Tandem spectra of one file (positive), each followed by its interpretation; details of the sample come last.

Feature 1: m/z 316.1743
    69.0334 (50) C4H5O+
    83.0489 (14) C5H7O+
    102.0911 (16)
    107.0852 (21) C8H11+
    111.0437 (19) C6H7O2+
    129.0542 (51) C6H9O3+ loss of C9H17NO3
    135.0800 (100) C9H11O+ loss of C6H15NO5
    147.0648 (28) C6H11O4+ loss of C9H15NO2
    165.0753 (47) C6H13O5+ loss of C9H13NO
    270.0637 (16)
Interpretation: Ion formula C15H26NO6+; adduct and structure open. Confidence 0.99. Observed at 200 s.

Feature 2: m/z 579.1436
    257.0770 (43) C13H14NaO4+
    258.0804 (3)
    274.0696 (3)
    283.0562 (17) C14H12NaO5+
    301.0664 (100) C14H14NaO6+
    302.0699 (7)
Interpretation: Ion formula C28H28NaO12+; adduct and structure open. Confidence 0.97. Observed at 210 s.

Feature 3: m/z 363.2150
    109.1007 (50) C8H13+
    119.0850 (35) C9H11+
    145.1005 (60) C11H13+
    159.1161 (59) C12H15+
    187.1473 (100) C14H19+ loss of C7H12O5
    201.1628 (66) C15H21+ loss of C6H10O5
    229.1576 (34) C16H21O+ loss of C5H10O4
    247.1681 (39) C16H23O2+ loss of C5H8O3
    327.1937 (55) C21H27O3+ loss of 2 H2O
    345.2041 (78) C21H29O4+ loss of H2O
Interpretation: Ion formula C21H31O5+; adduct and structure open. Confidence 1.00. Observed at 208 s.

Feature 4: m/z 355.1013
    215.0695 (30) C13H11O3+ loss of C3H8O6
    217.0852 (72) C13H13O3+ loss of C3H6O6
    221.0437 (38) C11H9O5+ loss of C5H10O4
    233.0801 (47) C13H13O4+ loss of C3H6O5
    247.0956 (31) C14H15O4+ loss of C2H4O5
    249.0386 (100) C12H9O6+ loss of C4H10O3
    259.0593 (33) C14H11O5+ loss of C2H8O4
    277.0697 (27) C14H13O6+ loss of C2H6O3
    279.0854 (38) C14H15O6+ loss of C2H4O3
    293.1321 (39)
Interpretation: Ion formula C16H19O9+; adduct and structure open. Confidence 0.98. Observed at 198 s.

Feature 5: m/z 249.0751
    144.0800 (3)
    189.0538 (35) C11H9O3+ loss of C2H4O2
    190.0574 (2)
    207.0981 (2)
    217.0485 (100) C12H9O4+ loss of CH4O
    218.0518 (6)
    249.0745 (37) C13H13O5+ (precursor)
Interpretation: Ion C13H13O5+, likely [M+H]+ of C13H12O5; structure open. Confidence 0.75. Observed at 207 s.

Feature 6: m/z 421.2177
    197.0412 (1) C7H10NaO5+
    247.1656 (1) C14H24NaO2+ loss of C7H10O5
    261.1813 (2) C15H26NaO2+ loss of C6H8O5
    331.1862 (4) C18H28NaO4+ loss of C3H6O3
    375.2121 (2) C20H32NaO5+ loss of CH2O2
    379.0515 (2)
    385.1964 (1)
    403.2071 (16) C21H32NaO6+ loss of H2O
    404.2104 (2)
    421.2174 (100) C21H34NaO7+ (precursor)
Interpretation: Ion C21H34NaO7+, likely [M+Na]+ of C21H34O7; structure open. Confidence 0.95. Observed at 208 s.

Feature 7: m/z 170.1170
    69.0698 (70) C5H9+ loss of C4H7NO2
    85.0282 (45) C4H5O2+ loss of C5H11N
    86.0961 (75) C5H12N+ loss of C4H4O2
    89.0706 (22)
    102.0547 (100) C4H8NO2+ loss of C5H8
    111.0437 (13) C6H7O2+ loss of C3H9N
    125.0593 (25) C7H9O2+ loss of C2H7N
    143.0700 (13)
    153.0541 (25)
    170.1171 (54) C9H16NO2+ (precursor)
Interpretation: Ion formula C9H16NO2+; adduct and structure open. Confidence 0.99. Observed at 201 s.

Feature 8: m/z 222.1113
    55.0543 (36) C4H7+ loss of C8H9NO3
    73.0644 (30) C4H9O+ loss of C8H7NO2
    115.0748 (100) C6H11O2+ loss of C6H5NO
    119.0485 (19) C8H7O+ loss of C4H9NO2
    120.0801 (23) C8H10N+ loss of C4H6O3
    122.0594 (32) C7H8NO+ loss of C5H8O2
    162.0904 (23) C10H12NO+ loss of C2H4O2
    178.1217 (21) C11H16NO+ loss of CO2
    194.1166 (36) C11H16NO2+ loss of CO
    222.1111 (61) C12H16NO3+ (precursor)
Interpretation: Ion formula C12H16NO3+; adduct and structure open. Confidence 0.99. Observed at 212 s.

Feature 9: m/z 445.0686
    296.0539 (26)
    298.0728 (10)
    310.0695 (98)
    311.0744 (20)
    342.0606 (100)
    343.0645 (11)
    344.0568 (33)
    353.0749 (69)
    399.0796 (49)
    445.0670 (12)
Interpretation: No confident match or formula. Observed at 207 s.

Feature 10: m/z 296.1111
    189.0900 (5) C12H13O2+ loss of C2H5NO4
    215.0693 (7) C13H11O3+ loss of CH7NO3
    217.0848 (67) C13H13O3+ loss of CH5NO3
    218.0880 (6)
    233.0797 (12) C13H13O4+ loss of CH5NO2
    235.0951 (16) C13H15O4+ loss of CH3NO2
    243.0639 (18) C14H11O4+ loss of 2 H2O + NH3
    250.1060 (11) C13H16NO4+ loss of CH2O2
    261.0744 (100) C14H13O5+ loss of H2O + NH3
    262.0779 (8)
Interpretation: Ion formula C14H18NO6+; adduct and structure open. Confidence 1.00. Observed at 210 s.

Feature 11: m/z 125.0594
    55.0544 (9) C4H7+ loss of C3H2O2
    79.0540 (100) C6H7+ loss of CH2O2
    81.0696 (58) C6H9+ loss of CO2
    82.0729 (26)
    83.0489 (21) C5H7O+ loss of C2H2O
    96.0441 (12)
    97.0282 (16) C5H5O2+ loss of C2H4
    97.0645 (36) C6H9O+ loss of CO
    107.0488 (23) C7H7O+ loss of H2O
    125.0593 (87) C7H9O2+ (precursor)
Interpretation: Ion formula C7H9O2+; adduct and structure open. Confidence 0.99. Observed at 200 s.

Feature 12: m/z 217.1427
    79.0540 (13) C6H7+ loss of C5H14O4
    93.0696 (16) C7H9+ loss of C4H12O4
    121.1008 (100)
    122.1041 (6)
    139.1114 (6) C9H15O+ loss of C2H6O3
    149.0957 (22) C10H13O+ loss of CH8O3
    167.1062 (38) C10H15O2+ loss of CH6O2
    181.1218 (24) C11H17O2+ loss of 2 H2O
    185.1167 (7) C10H17O3+ loss of CH4O
    199.1323 (14) C11H19O3+ loss of H2O
Interpretation: Ion C11H21O4+, likely [M+H]+ of C11H20O4; structure open. Confidence 0.97. Observed at 204 s.

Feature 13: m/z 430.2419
    81.0696 (8) C6H9+
    84.0805 (7) C5H10N+
    102.0910 (8) C5H12NO+
    115.0386 (12) C5H7O3+
    123.1164 (27) C9H15+
    159.0647 (25) C7H11O4+
    216.1223 (100) C10H18NO4+
    217.1257 (6)
    242.1378 (4) C12H20NO4+ loss of C9H16O4
    430.2419 (23) C21H36NO8+ (precursor)
Interpretation: Ion formula C21H36NO8+; adduct and structure open. Likely class: Carboxylic acids and derivatives. Confidence 0.99. Observed at 202 s.

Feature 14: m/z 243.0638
    159.0795 (3) C11H11O+ loss of C3O3
    171.0795 (2) C12H11O+ loss of C2O3
    183.0430 (3) C12H7O2+ loss of C2H4O2
    184.0509 (5) C12H8O2+•
    187.0744 (18) C12H11O2+ loss of C2O2
    199.0743 (4) C13H11O2+ loss of CO2
    200.0458 (2) C12H8O3+•
    215.0691 (15) C13H11O3+ loss of CO
    233.0796 (4)
    243.0638 (100) C14H11O4+ (precursor)
Interpretation: Ion formula C14H11O4+; adduct and structure open. May be an in-source fragment. Confidence 1.00. Observed at 210 s.

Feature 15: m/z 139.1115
    69.0698 (28) C5H9+ loss of C4H6O
    81.0696 (30) C6H9+ loss of C3H6O
    83.0489 (23) C5H7O+ loss of C4H8
    93.0696 (74) C7H9+ loss of C2H6O
    95.0852 (31) C7H11+ loss of C2H4O
    97.0645 (66) C6H9O+ loss of C3H6
    111.0800 (38) C7H11O+ loss of C2H4
    121.0644 (53)
    121.1008 (39)
    139.1115 (100) C9H15O+ (precursor)
Interpretation: Ion formula C9H15O+; adduct and structure open. Confidence 1.00. Observed at 199 s.

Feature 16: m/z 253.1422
    117.0693 (20) C9H9+ loss of C5H12O4
    119.0850 (16) C9H11+ loss of C5H10O4
    133.1005 (15) C10H13+ loss of C4H8O4
    161.0953 (14) C11H13O+ loss of C3H8O3
    163.0746 (55) C10H11O2+ loss of C4H10O2
    171.1158 (17)
    189.1266 (44) C13H17O+ loss of CH2O2 + H2O
    207.1370 (55) C13H19O2+ loss of CH2O2
    217.1213 (60) C14H17O2+ loss of 2 H2O
    235.1317 (100) C14H19O3+ loss of H2O
Interpretation: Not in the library, but it fragments like 9a-hydroxy-3,4a,5-trimethyl-5,6,7,8,8a,9-hexahydro-4H-benzo[f][1]benzofuran-2-one (CC1=C2CC3(C)C(C)CCCC3CC2(O)OC1=O) offset by +1.9793 = +O -CH2. That gives C14H20O4 ([M+H]+). The scaffold is a hypothesis. Observed at 209 s.

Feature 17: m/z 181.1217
    79.0540 (30) C6H7+ loss of C5H10O2
    93.0696 (32) C7H9+ loss of C4H8O2
    107.0852 (9) C8H11+ loss of C3H6O2
    120.0441 (42)
    121.0475 (8)
    121.1008 (100)
    135.0803 (6) C9H11O+ loss of C2H6O
    149.0957 (26) C10H13O+ loss of CH4O
    163.0748 (12)
    181.1210 (18) C11H17O2+ (precursor)
Interpretation: Ion formula C11H17O2+; adduct and structure open. Confidence 1.00. Observed at 204 s.

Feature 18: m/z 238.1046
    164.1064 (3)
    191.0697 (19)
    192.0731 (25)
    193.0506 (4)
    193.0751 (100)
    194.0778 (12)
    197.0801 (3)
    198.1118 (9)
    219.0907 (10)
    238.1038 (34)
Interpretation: No annotation. Observed at 202 s.

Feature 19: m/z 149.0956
    79.0540 (27) C6H7+ loss of C4H6O
    91.0540 (13) C7H7+ loss of C3H6O
    93.0696 (63) C7H9+ loss of C3H4O
    105.0695 (9) C8H9+ loss of C2H4O
    107.0489 (7) C7H7O+ loss of C3H6
    107.0852 (21) C8H11+ loss of C2H2O
    121.0645 (11) C8H9O+ loss of C2H4
    121.1008 (27)
    131.0851 (29) C10H11+ loss of H2O
    149.0957 (100) C10H13O+ (precursor)
Interpretation: Ion formula C10H13O+; adduct and structure open. Confidence 1.00. Observed at 202 s.

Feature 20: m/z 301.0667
    257.0771 (100) C13H14NaO4+ loss of CO2
    258.0805 (8)
    265.0457 (7)
    283.0562 (57) C14H12NaO5+ loss of H2O
    284.0597 (5)
    301.0664 (75) C14H14NaO6+ (precursor)
Interpretation: Ion C14H14NaO6+, likely [M+Na]+ of C14H14O6; structure open. Confidence 0.97. Observed at 208 s.
Possible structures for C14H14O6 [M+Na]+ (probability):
Alternarienonic acid, COc1cc(O)c(C(=O)O)c(C2=C(C)CC(O)C2=O)c1 (0.12)
COc1cc(O)c2c(c1)C(C(=O)O)=C(C)CC(O)C2=O (0.03)
other (0.85)

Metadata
Species: Alternaria
MS platform: Q Exactive
Material: fungal culture extract
Method: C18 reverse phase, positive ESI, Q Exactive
Time: 3 weeks
Extract: ethyl acetate
Study: Chemical and Genetic Fungal Diversity
